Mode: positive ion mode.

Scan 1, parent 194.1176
58.0657 18 [C3H8N+]
71.0495 2 [C4H7O+]
81.0337 9 [C5H5O+]
107.0489 2
109.0285 10 [C6H5O2+ (loss of C5H11N)]
135.0441 49 [C8H7O2+ (loss of C3H9N)]
136.0473 4
138.0663 3
141.9700 2
142.9781 2
170.9727 4
171.0381 2
188.9248 4
194.1176 100 [precursor]
Annotation?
Ion formula C11H16NO2+; adduct and structure open. Estimated probability 1.00. Retention time: 3 s.
Ranked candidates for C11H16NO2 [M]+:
  (4-carboxyphenyl)methyl-trimethylazanium, C[N+](C)(C)Cc1ccc(C(=O)O)cc1 30%
  (3-carboxyphenyl)methyl-trimethylazanium, C[N+](C)(C)Cc1cccc(C(=O)O)c1 4%
  not listed 66%

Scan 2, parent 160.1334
55.0547 8 [C4H7+]
59.0496 1
60.0812 29 [C3H10N+]
70.0654 1
83.0493 5 [C5H7O+ (loss of C3H11NO)]
101.0597 43 [C5H9O2+ (loss of C3H9N)]
102.0629 3
133.0345 4
160.1332 100 [precursor]
Best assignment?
Ion formula C8H18NO2+; adduct and structure open. Estimated probability 1.00. Retention time: 17 s.

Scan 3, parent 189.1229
72.0811 44 [C4H10N+]
84.0809 84 [C5H10N+]
87.0441 29 [C4H7O2+]
100.0757 38 [C5H10NO+ (loss of C3H7NO2)]
101.0598 14 [C5H9O2+ (loss of C3H8N2O)]
126.0914 100 [C7H12NO+ (loss of CH5NO2)]
128.0706 57 [C6H10NO2+ (loss of C2H7NO)]
129.1022 42 [C6H13N2O+ (loss of C2H4O2)]
130.0499 32 [C5H8NO3+ (loss of C3H9N)]
130.0862 58 [C6H12NO2+ (loss of C2H5NO)]
142.0863 30 [C7H12NO2+ (loss of CH5NO)]
144.1019 46 [C7H14NO2+ (loss of CH3NO)]
172.0968 19 [C8H14NO3+ (loss of NH3)]
189.1229 25 [precursor]
What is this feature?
C8H17N2O3+; most likely C8H16N2O3 as [M+H]+. No structure assigned. Estimated probability 0.82. Retention time: 19 s.
Ranked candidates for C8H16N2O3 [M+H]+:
  N-alpha-acetyllysine, CC(=O)NC(CCCCN)C(=O)O 11%
  not listed 89%

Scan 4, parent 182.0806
87.0442 71 [C4H7O2+ (loss of C5H5NO)]
96.0444 75 [C5H6NO+ (loss of C4H6O2)]
109.0761 13
113.9637 38
119.0491 13 [C8H7O+ (loss of CH5NO2)]
123.0441 24 [C7H7O2+ (loss of C2H5NO)]
131.9742 14
136.0759 60 [C8H10NO+ (loss of CH2O2)]
138.0551 13 [C7H8NO2+ (loss of C2H4O)]
147.0441 12 [C9H7O2+ (loss of H2O + NH3)]
159.0132 20
159.9693 8
165.0546 26 [C9H9O3+ (loss of NH3)]
182.0806 100 [precursor]
Identity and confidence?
Ion formula C9H12NO3+; adduct and structure open. Estimated probability 1.00. Retention time: 19 s.

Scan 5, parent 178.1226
58.0656 20 [C3H8N+]
60.0449 2
72.0448 2
84.0809 6 [C5H10N+ (loss of C6H6O)]
86.0966 2 [C5H12N+ (loss of C6H4O)]
91.0542 10 [C7H7+ (loss of C4H9NO)]
118.0320 3
119.0492 45 [C8H7O+ (loss of C3H9N)]
120.0525 4
128.9508 3
132.0808 2
160.0506 3
160.0757 8
178.1226 100 [precursor]
Annotation?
Ion formula C11H16NO+; adduct and structure open. Likely class: Benzene and substituted derivatives. Estimated probability 0.99. Retention time: 32 s.
Ranked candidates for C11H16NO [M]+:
  (2-formylphenyl)methyl-trimethylazanium, C[N+](C)(C)Cc1ccccc1C=O 28%
  (3-formylphenyl)methyl-trimethylazanium, C[N+](C)(C)Cc1cccc(C=O)c1 22%
  trimethyl(phenacyl)azanium, C[N+](C)(C)CC(=O)c1ccccc1 10%
  not listed 40%

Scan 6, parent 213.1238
70.0654 15 [C4H8N+]
84.0809 33 [C5H10N+]
87.0442 24 [C4H7O2+]
110.0601 13 [C6H8NO+]
126.0550 31 [C6H8NO2+ (loss of C4H9NO)]
126.0913 12 [C7H12NO+ (loss of C3H5NO2)]
133.0759 13 [C8H9N2+ (loss of C2H8O3)]
154.0862 12 [C8H12NO2+ (loss of C2H5NO)]
167.0816 17 [C8H11N2O2+ (loss of C2H6O)]
167.1293 88
177.1023 65 [C10H13N2O+ (loss of 2 H2O)]
195.1128 100 [C10H15N2O2+ (loss of H2O)]
196.0602 12
213.1217 62 [precursor]
Annotation?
C10H17N2O3+; most likely C10H16N2O3 as [M+H]+. No structure assigned. Estimated probability 0.86. Retention time: 34 s.
Ranked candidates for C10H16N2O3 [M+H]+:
  OCCc1cnc(CCO)c(CCO)n1 (in silico) 15%
  not listed 85%

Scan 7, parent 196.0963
84.0809 6 [C5H10N+]
89.0598 5 [C4H9O2+]
96.0444 16 [C5H6NO+]
97.0762 5
110.0600 3 [C6H8NO+ (loss of C4H6O2)]
124.0757 5 [C7H10NO+ (loss of C3H4O2)]
136.0757 3 [C8H10NO+ (loss of C2H4O2)]
150.0914 4 [C9H12NO+ (loss of CH2O2)]
151.0865 4
168.1021 4 [C9H14NO2+ (loss of CO)]
178.0862 10 [C10H12NO2+ (loss of H2O)]
179.1181 4
180.0655 6 [C9H10NO3+ (loss of CH4)]
196.0967 100 [precursor]
Which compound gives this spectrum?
Ion formula C10H14NO3+; adduct and structure open. Estimated probability 1.00. Retention time: 35 s.

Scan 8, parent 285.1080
70.0655 19 [C4H8N+]
84.0809 16 [C5H10N+]
116.0707 12 [C5H10NO2+]
136.0757 17 [C8H10NO+]
180.0656 46 [C9H10NO3+]
182.0812 36 [C9H12NO3+]
207.0765 24 [C10H11N2O3+ (loss of C2H6O3)]
208.0606 100 [C10H10NO4+ (loss of C2H7NO2)]
209.0640 12
222.0764 34 [C11H12NO4+ (loss of CH5NO2)]
225.0872 42 [C10H13N2O4+ (loss of C2H4O2)]
232.0605 36 [C12H10NO4+ (loss of 2 H2O + NH3)]
250.0709 78 [C12H12NO5+ (loss of H2O + NH3)]
251.0743 12
Annotation?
Ion formula C12H17N2O6+; adduct and structure open. Estimated probability 0.99. Retention time: 37 s.

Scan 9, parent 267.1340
55.0548 6 [C4H7+]
70.0655 12 [C4H8N+]
72.0811 6 [C4H10N+]
84.0809 14 [C5H10N+]
86.0965 8 [C5H12N+]
87.0442 17 [C4H7O2+]
101.0598 8 [C5H9O2+]
107.0492 12 [C7H7O+]
120.0444 15 [C7H6NO+]
123.0441 8 [C7H7O2+]
181.0971 20 [C9H13N2O2+ (loss of C4H6O2)]
206.1176 51 [C12H16NO2+ (loss of CH3NO2)]
250.1069 6 [C13H16NO4+ (loss of NH3)]
267.1338 100 [precursor]
Annotation?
C13H19N2O4+; most likely C13H18N2O4 as [M+H]+. No structure assigned. Estimated probability 0.76. Retention time: 39 s.
Ranked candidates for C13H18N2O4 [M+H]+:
  2-(4-aminobutanoylamino)-3-(4-hydroxyphenyl)propanoic acid, NCCCC(=O)NC(Cc1ccc(O)cc1)C(=O)O 41%
  CC(CC(N)=O)NC(Cc1ccc(O)cc1)C(=O)O 12%
  not listed 47%

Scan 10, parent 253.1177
60.0449 58 [C2H6NO+]
70.0656 13 [C4H8N+]
84.0809 33 [C5H10N+]
104.1070 19
105.0699 16 [C8H9+]
120.0808 75 [C8H10N+]
140.0343 51
148.1123 24
166.0864 100 [C9H12NO2+ (loss of C3H5NO2)]
167.0900 12
207.1128 30 [C11H15N2O2+ (loss of CH2O2)]
234.1121 14
236.1274 24
253.1183 34 [precursor]
What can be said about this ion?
C12H16N2O4, [M+H]+: Ser-phe or an isomer (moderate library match). NC(CO)C(=O)NC(Cc1ccccc1)C(=O)O. (Organic acids and derivatives / Carboxylic acids and derivatives). Retention time: 53 s.

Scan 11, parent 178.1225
58.0656 21 [C3H8N+]
59.0734 2
91.0542 11 [C7H7+ (loss of C4H9NO)]
119.0492 47 [C8H7O+ (loss of C3H9N)]
120.0526 4
123.0917 3
128.9507 4
135.9453 2
146.9615 2
148.0336 1
172.9532 2
178.1227 100 [precursor]
Identity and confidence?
Ion formula C11H16NO+; adduct and structure open. Estimated probability 1.00. Retention time: 53 s.
Ranked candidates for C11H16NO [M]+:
  (3-formylphenyl)methyl-trimethylazanium, C[N+](C)(C)Cc1cccc(C=O)c1 34%
  (2-formylphenyl)methyl-trimethylazanium, C[N+](C)(C)Cc1ccccc1C=O 27%
  trimethyl(phenacyl)azanium, C[N+](C)(C)CC(=O)c1ccccc1 16%
  (4-formylphenyl)methyl-trimethylazanium, C[N+](C)(C)Cc1ccc(C=O)cc1 4%
  not listed 19%

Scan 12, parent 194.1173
58.0656 16 [C3H8N+]
70.0655 8 [C4H8N+]
81.0337 8 [C5H5O+]
84.0808 4 [C5H10N+]
107.0490 4 [C7H7O+ (loss of C4H9NO)]
109.0284 7 [C6H5O2+ (loss of C5H11N)]
124.0393 5 [C6H6NO2+ (loss of C5H10)]
135.0441 44 [C8H7O2+ (loss of C3H9N)]
136.0476 4
138.0663 6
149.0600 4 [C9H9O2+ (loss of C2H7N)]
170.9734 4
177.0545 4
194.1175 100 [precursor]
Annotation?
Ion formula C11H16NO2+; adduct and structure open. Estimated probability 1.00. Retention time: 55 s.
Ranked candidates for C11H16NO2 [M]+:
  (4-carboxyphenyl)methyl-trimethylazanium, C[N+](C)(C)Cc1ccc(C(=O)O)cc1 30%
  (3-carboxyphenyl)methyl-trimethylazanium, C[N+](C)(C)Cc1cccc(C(=O)O)c1 4%
  not listed 66%

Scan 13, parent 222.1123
55.0548 9
58.0656 19 [C3H8N+]
84.0810 9 [C5H10N+]
101.0597 15
119.0491 18 [C8H7O+]
120.0807 100 [C8H10N+]
122.0963 36
134.0601 7 [C8H8NO+ (loss of C4H8O2)]
146.0634 14
166.0862 64 [C9H12NO2+ (loss of C3H4O)]
176.0705 9 [C10H10NO2+ (loss of C2H6O)]
177.1023 26
178.1226 18 [C11H16NO+ (loss of CO2)]
222.1124 43 [precursor]
Which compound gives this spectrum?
Level 3: C12H15NO3 | [M+H]+ | CCC(=O)NC(Cc1ccccc1)C(=O)O or isomer. Retention time: 58 s.

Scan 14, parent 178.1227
58.0656 21 [C3H8N+]
59.0734 2
91.0543 10 [C7H7+ (loss of C4H9NO)]
119.0492 46 [C8H7O+ (loss of C3H9N)]
120.0525 4
128.9507 4
135.9456 1
146.9614 3
172.9529 1
178.1227 100 [precursor]
What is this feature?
Ion formula C11H16NO+; adduct and structure open. Likely class: Benzene and substituted derivatives. Estimated probability 1.00. Retention time: 64 s.
Ranked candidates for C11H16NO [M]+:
  (3-formylphenyl)methyl-trimethylazanium, C[N+](C)(C)Cc1cccc(C=O)c1 34%
  (2-formylphenyl)methyl-trimethylazanium, C[N+](C)(C)Cc1ccccc1C=O 27%
  trimethyl(phenacyl)azanium, C[N+](C)(C)CC(=O)c1ccccc1 16%
  (4-formylphenyl)methyl-trimethylazanium, C[N+](C)(C)Cc1ccc(C=O)cc1 4%
  not listed 19%

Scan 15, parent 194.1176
58.0656 16 [C3H8N+]
70.0655 3 [C4H8N+]
81.0337 9 [C5H5O+]
84.0809 5 [C5H10N+]
107.0491 4 [C7H7O+ (loss of C4H9NO)]
109.0285 8 [C6H5O2+ (loss of C5H11N)]
123.0439 3 [C7H7O2+ (loss of C4H9N)]
135.0440 52 [C8H7O2+ (loss of C3H9N)]
136.0473 5
138.0661 7
149.0597 5 [C9H9O2+ (loss of C2H7N)]
170.9732 4
177.0543 5
194.1176 100 [precursor]
What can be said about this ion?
Ion formula C11H16NO2+; adduct and structure open. Estimated probability 1.00. Retention time: 67 s.
Ranked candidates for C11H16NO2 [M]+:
  (4-carboxyphenyl)methyl-trimethylazanium, C[N+](C)(C)Cc1ccc(C(=O)O)cc1 30%
  (3-carboxyphenyl)methyl-trimethylazanium, C[N+](C)(C)Cc1cccc(C(=O)O)c1 4%
  not listed 66%

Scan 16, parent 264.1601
55.0547 13 [C4H7+]
70.0654 13 [C4H8N+]
84.0809 17 [C5H10N+]
86.0966 24 [C5H12N+]
101.0598 20 [C5H9O2+]
122.0713 51
132.0812 10 [C9H10N+]
144.0475 14
146.0602 30 [C9H8NO+]
162.0555 10 [C9H8NO2+]
164.1071 52 [C10H14NO+]
188.0707 47
189.0740 8
264.1596 100 [precursor]
Which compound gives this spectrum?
Ion formula C15H22NO3+; adduct and structure open. Estimated probability 0.93. Retention time: 70 s.

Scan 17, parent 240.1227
55.0548 11 [C4H7+]
59.0497 2
83.0493 7 [C5H7O+]
84.0810 2
101.0598 20 [C5H9O2+]
125.0471 2
140.0706 58 [C7H10NO2+]
141.0741 4
221.1287 2
240.1229 100 [precursor]
Annotation?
Ion formula C12H18NO4+; adduct and structure open. Estimated probability 0.99. Retention time: 72 s.
Ranked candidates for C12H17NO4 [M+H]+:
  CCc1c(O)c(=O)ccn1CCCCC(=O)O (in silico) 17%
  not listed 83%

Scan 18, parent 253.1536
70.0654 24 [C4H8N+]
84.0809 34 [C5H10N+]
86.0964 13 [C5H12N+]
87.0440 10 [C4H7O2+]
100.0757 31 [C5H10NO+]
103.0390 17 [C4H7O3+]
104.1070 30 [C5H14NO+]
136.0755 72 [C8H10NO+]
181.0609 17 [C8H9N2O3+ (loss of C5H12)]
193.1333 12 [C11H17N2O+ (loss of C2H4O2)]
208.0974 11 [C11H14NO3+ (loss of C2H7N)]
235.1439 67 [C13H19N2O2+ (loss of H2O)]
236.0917 12
253.1559 100 [precursor]
What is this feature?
Formula C13H20N2O3 ([M+H]+), rings plus double bonds: 5. No structure assigned. Retention time: 74 s.

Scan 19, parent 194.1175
58.0656 16 [C3H8N+]
81.0336 7 [C5H5O+]
84.0809 4 [C5H10N+]
89.0597 3
105.0699 10 [C8H9+ (loss of C3H7NO2)]
107.0490 3 [C7H7O+ (loss of C4H9NO)]
109.0283 7 [C6H5O2+ (loss of C5H11N)]
135.0440 51 [C8H7O2+ (loss of C3H9N)]
136.0474 5
138.0661 7
141.9703 2
170.9730 3
177.0546 2
194.1175 100 [precursor]
What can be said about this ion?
Ion formula C11H16NO2+; adduct and structure open. Estimated probability 1.00. Retention time: 77 s.
Ranked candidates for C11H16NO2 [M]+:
  (4-carboxyphenyl)methyl-trimethylazanium, C[N+](C)(C)Cc1ccc(C(=O)O)cc1 30%
  (3-carboxyphenyl)methyl-trimethylazanium, C[N+](C)(C)Cc1cccc(C(=O)O)c1 4%
  not listed 66%

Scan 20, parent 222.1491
55.0548 9 [C4H7+]
58.0656 26 [C3H8N+]
84.0809 8 [C5H10N+]
90.9766 6
91.0544 6 [C7H7+]
101.0598 17 [C5H9O2+]
119.0491 25 [C8H7O+]
122.0964 48 [C8H12N+]
123.0997 5
135.0440 6 [C8H7O2+ (loss of C5H13N)]
163.0391 12
177.0526 5
178.1228 22 [C11H16NO+ (loss of C2H4O)]
222.1488 100 [precursor]
What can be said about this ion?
Ion formula C13H20NO2+; adduct and structure open. Estimated probability 0.95. Retention time: 77 s.

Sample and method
Organism or sample type: Mus musculus
Instrument: Q Exactive
Preparation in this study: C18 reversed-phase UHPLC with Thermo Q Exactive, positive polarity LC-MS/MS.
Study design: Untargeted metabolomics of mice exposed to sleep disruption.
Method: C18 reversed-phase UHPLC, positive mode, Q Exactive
Treatment: sleep disruption (group not specified)
Strain: C57BL/6N
Project: ONR MouseStudy
